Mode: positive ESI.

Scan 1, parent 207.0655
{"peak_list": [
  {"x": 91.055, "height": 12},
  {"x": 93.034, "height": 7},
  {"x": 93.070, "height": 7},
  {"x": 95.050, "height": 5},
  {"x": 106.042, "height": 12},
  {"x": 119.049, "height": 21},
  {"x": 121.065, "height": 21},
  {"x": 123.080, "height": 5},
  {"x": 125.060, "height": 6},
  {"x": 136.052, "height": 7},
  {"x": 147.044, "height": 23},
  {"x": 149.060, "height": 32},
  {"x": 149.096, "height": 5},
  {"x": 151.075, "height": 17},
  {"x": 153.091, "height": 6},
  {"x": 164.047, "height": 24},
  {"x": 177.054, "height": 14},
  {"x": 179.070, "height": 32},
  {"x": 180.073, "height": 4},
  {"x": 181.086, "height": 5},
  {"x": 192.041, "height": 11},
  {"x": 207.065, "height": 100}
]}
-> Composition C11H11O4+; not identified further. (p = 1.00). tR 228 s.
Possible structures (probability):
  4-(hydroxymethyl)-5,7-dimethoxy-3H-2-benzofuran-1-one, COc1cc(OC)c2c(c1CO)COC2=O as [M+H-H2O]+, p=7%
  5,7-dimethoxy-1-benzofuran-2-carbaldehyde, COc1cc(OC)c2oc(C=O)cc2c1 as [M+H]+, p=4%
  something else, p=89%
Peaks:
  207.065 C11H11O4+ precursor
  192.041 C10H8O4+•
  179.070 C10H11O3+ loss of CO
  177.054 C10H9O3+ loss of CH2O
  164.047 C9H8O3+•
  151.075 C9H11O2+ loss of C2O2
  149.060 C9H9O2+ loss of C2H2O2
  147.044 C9H7O2+ loss of C2H4O2
  136.052 C8H8O2+•
  125.060 C7H9O2+ loss of C4H2O2
  123.080 C8H11O+ loss of C3O3
  121.065 C8H9O+ loss of C3H2O3
  119.049 C8H7O+ loss of C3H4O3
  106.042 C7H6O+•
  95.050 C6H7O+ loss of C5H4O3
  93.070 C7H9+ loss of C4H2O4
  93.034 C6H5O+ loss of C5H6O3
  91.055 C7H7+ loss of C4H4O4

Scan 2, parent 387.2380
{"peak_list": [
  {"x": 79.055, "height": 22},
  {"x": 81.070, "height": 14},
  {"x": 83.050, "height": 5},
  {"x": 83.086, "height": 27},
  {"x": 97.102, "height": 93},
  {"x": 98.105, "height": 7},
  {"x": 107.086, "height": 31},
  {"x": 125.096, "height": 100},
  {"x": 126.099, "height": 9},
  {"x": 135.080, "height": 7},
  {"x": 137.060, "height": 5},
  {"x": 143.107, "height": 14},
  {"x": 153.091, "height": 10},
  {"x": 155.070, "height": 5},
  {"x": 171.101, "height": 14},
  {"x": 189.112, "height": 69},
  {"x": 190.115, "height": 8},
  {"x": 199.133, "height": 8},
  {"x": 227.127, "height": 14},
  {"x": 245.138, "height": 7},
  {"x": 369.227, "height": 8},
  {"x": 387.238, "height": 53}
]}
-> Composition C20H35O7+; not identified further. (p = 1.00). tR 228 s.
Peaks:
  387.238 C20H35O7+ precursor
  369.227 C20H33O6+ loss of H2O
  245.138 C12H21O5+ loss of C8H14O2
  227.127 C12H19O4+ loss of C8H16O3
  199.133 C11H19O3+ loss of C9H16O4
  189.112 C9H17O4+ loss of C11H18O3
  171.101 C9H15O3+
  155.070 C8H11O3+
  153.091 C9H13O2+
  143.107 C8H15O2+
  137.060 C8H9O2+
  135.080 C9H11O+
  125.096 C8H13O+
  107.086 C8H11+
  97.102 C7H13+
  83.086 C6H11+
  83.050 C5H7O+
  81.070 C6H9+
  79.055 C6H7+

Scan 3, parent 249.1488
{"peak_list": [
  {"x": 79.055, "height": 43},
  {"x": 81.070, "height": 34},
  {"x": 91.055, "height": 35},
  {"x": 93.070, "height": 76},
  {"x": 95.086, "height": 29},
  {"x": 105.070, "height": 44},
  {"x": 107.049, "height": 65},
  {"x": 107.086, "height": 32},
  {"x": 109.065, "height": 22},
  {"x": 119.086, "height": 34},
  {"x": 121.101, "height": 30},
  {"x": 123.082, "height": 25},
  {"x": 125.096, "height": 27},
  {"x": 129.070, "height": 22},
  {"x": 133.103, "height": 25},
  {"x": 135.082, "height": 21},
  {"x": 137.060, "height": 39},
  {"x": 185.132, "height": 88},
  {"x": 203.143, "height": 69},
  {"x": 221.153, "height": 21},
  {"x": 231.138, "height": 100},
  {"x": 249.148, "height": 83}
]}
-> Composition C15H21O3+; not identified further. (p = 1.00). tR 225 s.
Peaks:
  249.148 C15H21O3+ precursor
  231.138 C15H19O2+ loss of H2O
  221.153 C14H21O2+ loss of CO
  203.143 C14H19O+ loss of CH2O2
  185.132 C14H17+ loss of CH2O2 + H2O
  137.060 C8H9O2+ loss of C7H12O
  129.070 C10H9+ loss of C5H12O3
  125.096 C8H13O+ loss of C7H8O2
  121.101 C9H13+ loss of C6H8O3
  119.086 C9H11+ loss of C6H10O3
  109.065 C7H9O+ loss of C8H12O2
  107.086 C8H11+ loss of C7H10O3
  107.049 C7H7O+ loss of C8H14O2
  105.070 C8H9+ loss of C7H12O3
  95.086 C7H11+ loss of C8H10O3
  93.070 C7H9+ loss of C8H12O3
  91.055 C7H7+ loss of C8H14O3
  81.070 C6H9+ loss of C9H12O3
  79.055 C6H7+ loss of C9H14O3

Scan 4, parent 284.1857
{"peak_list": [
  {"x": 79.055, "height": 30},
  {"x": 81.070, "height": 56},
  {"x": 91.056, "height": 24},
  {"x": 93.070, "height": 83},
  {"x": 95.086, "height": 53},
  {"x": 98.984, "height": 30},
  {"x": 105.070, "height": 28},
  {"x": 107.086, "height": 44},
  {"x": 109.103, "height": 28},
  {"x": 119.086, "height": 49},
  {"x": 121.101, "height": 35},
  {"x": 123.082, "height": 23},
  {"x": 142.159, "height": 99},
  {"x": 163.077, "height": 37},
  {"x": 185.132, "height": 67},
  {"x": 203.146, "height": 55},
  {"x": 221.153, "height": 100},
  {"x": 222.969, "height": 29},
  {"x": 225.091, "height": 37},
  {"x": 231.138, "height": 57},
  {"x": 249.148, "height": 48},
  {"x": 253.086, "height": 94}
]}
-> Composition C15H26NO4+; not identified further. (p = 0.99). tR 224 s.
Peaks:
  249.148 C15H21O3+ loss of H2O + NH3
  231.138 C15H19O2+ loss of 2 H2O + NH3
  221.153 C14H21O2+ loss of CH5NO2
  185.132 C14H17+ loss of CH9NO4
  121.101 C9H13+ loss of C6H13NO4
  119.086 C9H11+ loss of C6H15NO4
  107.086 C8H11+ loss of C7H15NO4
  105.070 C8H9+ loss of C7H17NO4
  95.086 C7H11+ loss of C8H15NO4
  93.070 C7H9+ loss of C8H17NO4
  81.070 C6H9+
  79.055 C6H7+

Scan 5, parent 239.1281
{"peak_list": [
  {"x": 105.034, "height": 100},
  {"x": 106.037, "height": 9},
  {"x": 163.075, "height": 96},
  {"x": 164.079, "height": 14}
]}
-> C13H19O4+; most likely C13H18O4 as [M+H]+. No structure assigned. Class: Benzene and substituted derivatives. (p = 0.97). tR 227 s.
Peaks:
  163.075 C10H11O2+ loss of C3H8O2
  105.034 C7H5O+ loss of C6H14O3

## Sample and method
Listed for the study as a whole: Homo sapiens, environmental samples
Mass spectrometer: Orbitrap (Q-Exactive)
Preparation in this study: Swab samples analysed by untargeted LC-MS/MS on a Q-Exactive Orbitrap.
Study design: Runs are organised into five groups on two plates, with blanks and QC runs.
Material: swab
